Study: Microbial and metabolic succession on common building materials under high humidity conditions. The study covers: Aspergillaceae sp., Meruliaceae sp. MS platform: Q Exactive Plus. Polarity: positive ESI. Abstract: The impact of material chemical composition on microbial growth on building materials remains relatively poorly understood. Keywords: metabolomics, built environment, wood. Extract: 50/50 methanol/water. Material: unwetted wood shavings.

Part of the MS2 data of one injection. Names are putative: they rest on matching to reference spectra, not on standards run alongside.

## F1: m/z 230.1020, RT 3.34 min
m/z 153.054 , 999 [C8H9O3+ (loss of C2H7NO2)]; 149.059 , 721 [C9H9O2+ (loss of CH7NO3)]; 195.065 , 522 [C10H11O4+ (loss of H2O + NH3)]; 96.961 , 345; 167.070 , 266 [C9H11O3+ (loss of CH5NO2)]; 113.964 , 219; 125.060 , 200 [C7H9O2+ (loss of C3H7NO3)]; 128.951 , 200; 111.044 , 77 [C6H7O2+ (loss of C4H9NO3)]; 117.959 , 71; 201.997 , 62; 135.945 , 59; 129.056 , 58; 140.083 , 56; 150.064 , 51; 117.934 , 48; 107.087 , 47; 80.042 , 46; 98.005 , 44
Which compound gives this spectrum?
C10H16NO5+; most likely C10H12O5 as [M+NH4]+. No structure assigned.

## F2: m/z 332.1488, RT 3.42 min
m/z 121.065 , 999 [C8H9O+]; 150.091 , 635 [C9H12NO+ (loss of C9H10O4)]; 149.060 , 624 [C9H9O2+ (loss of C9H13NO3)]; 98.984 , 238; 151.039 , 204 [C8H7O3+ (loss of C10H15NO2)]; 91.054 , 86 [C7H7+]; 153.054 , 56 [C8H9O3+ (loss of C10H13NO2)]; 230.892 , 48; 298.340 , 46; 90.047 , 42
Identity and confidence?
C18H22NO5+; most likely C18H21NO5 as [M+H]+. No structure assigned.

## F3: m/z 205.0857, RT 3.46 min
m/z 149.023 , 999 [C8H5O3+ (loss of C4H8)]; 81.070 , 263 [C6H9+ (loss of C6H4O3)]; 145.930 , 208; 123.117 , 158; 163.940 , 151; 109.101 , 118; 96.961 , 111; 113.964 , 108; 57.070 , 106 [C4H9+ (loss of C8H4O3)]; 107.086 , 100 [C8H11+ (loss of C4H2O3)]; 123.044 , 84 [C7H7O2+ (loss of C5H6O)]; 150.027 , 54; 120.979 , 53; 128.950 , 49; 67.054 , 47 [C5H7+ (loss of C7H6O3)]; 205.086 , 45 [C12H13O3+ precursor]; 151.111 , 43; 141.959 , 42; 101.965 , 40
Which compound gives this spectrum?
Composition C12H13O3+; not identified further.
Ranked candidates for C12H14O4 [M+H-H2O]+: 10% Monobutyl phthalate, CCCCOC(=O)c1ccccc1C(=O)O; 90% something else

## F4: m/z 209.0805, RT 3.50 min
m/z 59.049 , 999 [C3H7O+ (loss of C8H6O3)]; 84.960 , 362; 191.034 , 256; 149.060 , 253 [C9H9O2+ (loss of C2H4O2)]; 177.054 , 225 [C10H9O3+ (loss of CH4O)]; 121.065 , 169 [C8H9O+ (loss of C3H4O3)]; 191.070 , 149 [C11H11O3+ (loss of H2O)]; 209.081 , 119 [C11H13O4+ precursor]; 163.039 , 112 [C9H7O3+ (loss of C2H6O)]; 117.091 , 97; 55.018 , 89 [C3H3O+ (loss of C8H10O3)]; 125.986 , 63; 127.956 , 62; 57.070 , 57 [C4H9+ (loss of C7H4O4)]; 131.049 , 52 [C9H7O+ (loss of C2H6O3)]; 145.028 , 52 [C9H5O2+ (loss of C2H8O2)]; 73.065 , 50 [C4H9O+ (loss of C7H4O3)]; 109.101 , 42 [C8H13+ (loss of C3O4)]; 93.070 , 42 [C7H9+ (loss of C4H4O4)]; 149.132 , 41; 97.065 , 41 [C6H9O+ (loss of C5H4O3)]; 79.054 , 40 [C6H7+ (loss of C5H6O4)]
Best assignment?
Composition C11H13O4+; not identified further.
Ranked candidates for C11H12O4 [M+H]+: 19% Sinapaldehyde, COc1cc(C=CC=O)cc(OC)c1O; 6% Methyl ferulate, COC(=O)C=Cc1ccc(O)c(OC)c1; 75% something else

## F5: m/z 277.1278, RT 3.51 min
m/z 157.049 , 999 [C7H9O4+ (loss of C5H12O3)]; 115.039 , 255 [C5H7O3+ (loss of C7H14O4)]; 129.018 , 193 [C5H5O4+ (loss of C7H16O3)]; 133.050 , 62 [C5H9O4+ (loss of C7H12O3)]; 139.002 , 49; 111.007 , 46 [C5H3O3+ (loss of C7H18O4)]
Annotation?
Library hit: Triethyl citrate; C12H20O7; [M+H]+; CCOC(=O)CC(O)(CC(=O)OCC)C(=O)OCC.

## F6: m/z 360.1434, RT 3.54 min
m/z 208.096 , 999 [C11H14NO3+ (loss of C8H8O3)]; 191.070 , 261 [C11H11O3+ (loss of C8H11NO3)]; 190.086 , 102 [C11H12NO2+ (loss of C8H10O4)]; 123.044 , 87 [C7H7O2+]; 209.100 , 62; 325.106 , 49 [C19H17O5+ (loss of H2O + NH3)]
Best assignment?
Composition C19H22NO6+; not identified further. Class: Flavonoids.

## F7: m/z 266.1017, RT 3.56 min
m/z 128.070 , 999 [C6H10NO2+ (loss of C7H6O3)]; 121.028 , 635 [C7H5O2+ (loss of C6H11NO3)]; 82.065 , 587 [C5H8N+ (loss of C8H8O5)]; 146.081 , 349 [C6H12NO3+ (loss of C7H4O2)]; 177.091 , 328 [C11H13O2+ (loss of C2H3NO3)]; 100.075 , 275 [C5H10NO+ (loss of C8H6O4)]; 266.101 , 159 [C13H16NO5+ precursor]; 98.984 , 141; 153.018 , 61 [C7H5O4+ (loss of C6H11NO)]
Annotation?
C13H16NO5+; most likely C13H15NO5 as [M+H]+. No structure assigned. Class: Carboxylic acids and derivatives.

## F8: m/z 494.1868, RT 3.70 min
m/z 85.028 , 999 [C4H5O2+]; 71.049 , 776 [C4H7O+]; 129.055 , 284 [C6H9O3+]; 169.049 , 230 [C8H9O4+]; 83.049 , 110 [C5H7O+]; 151.039 , 100 [C8H7O3+]; 57.034 , 75 [C3H5O+]; 312.020 , 66 [C8H10NO12+ (loss of C12H22O)]; 378.677 , 64; 330.305 , 63; 138.876 , 59; 309.742 , 59; 97.028 , 58 [C5H5O2+]; 80.030 , 54; 84.901 , 46
Which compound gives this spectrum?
C20H32NO13+ fits the precursor and fragments; [M+NH4]+ of C20H28O13. Structure not assigned.

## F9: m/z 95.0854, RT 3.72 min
m/z 95.085 , 999 [C7H11+ precursor]; 67.054 , 749 [C5H7+ (loss of C2H4)]; 56.965 , 112; 72.028 , 66; 77.039 , 66; 77.023 , 62; 55.054 , 56 [C4H7+ (loss of C3H4)]; 63.968 , 56; 82.014 , 56; 75.080 , 55; 82.910 , 53
What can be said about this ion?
Composition C7H11+; not identified further. May be an in-source fragment.

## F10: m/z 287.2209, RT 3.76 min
m/z 69.070 , 999 [C5H9+]; 111.116 , 778 [C8H15+ (loss of C8H16O4)]; 119.085 , 314 [C9H11+ (loss of C7H20O4)]; 135.080 , 121 [C9H11O+ (loss of C7H20O3)]; 63.000 , 110; 98.984 , 100; 107.049 , 88 [C7H7O+ (loss of C9H24O3)]; 55.054 , 79 [C4H7+]; 95.049 , 76 [C6H7O+ (loss of C10H24O3)]; 125.000 , 73; 160.976 , 71; 80.076 , 53
What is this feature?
C16H30O4, seen as [M+H]+; assigned to 2,2,4-Trimethyl-1,3-pentadienol diisobutyrate, CC(C)C(=O)OCC(C)(C)C(OC(=O)C(C)C)C(C)C. Class: Carboxylic acids and derivatives.
Ranked candidates for C16H30O4 [M+H]+: 95% 2,2,4-Trimethyl-1,3-pentadienol diisobutyrate, CC(C)C(=O)OCC(C)(C)C(OC(=O)C(C)C)C(C)C; 5% something else

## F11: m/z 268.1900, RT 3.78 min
m/z 195.101 , 999 [C11H15O3+ (loss of C4H11N)]; 177.091 , 588; 98.984 , 282; 161.096 , 77; 141.098 , 55; 89.059 , 54; 64.081 , 45; 113.964 , 44; 55.075 , 42
What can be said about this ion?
Composition C15H26NO3+; not identified further.

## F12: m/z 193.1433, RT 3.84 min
m/z 59.049 , 999 [C3H7O+ (loss of C6H14O3)]; 107.960 , 93; 135.117 , 54; 135.044 , 50
Best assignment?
C9H21O4+; most likely C9H20O4 as [M+H]+. No structure assigned.
Ranked candidates for C9H20O4 [M+H]+: 26% 2-[2-(2-hydroxypropoxy)propoxy]propan-1-ol, CC(O)COC(C)COC(C)CO; 3% 3-[3-(3-hydroxypropoxy)propoxy]propan-1-ol, OCCCOCCCOCCCO; 71% something else
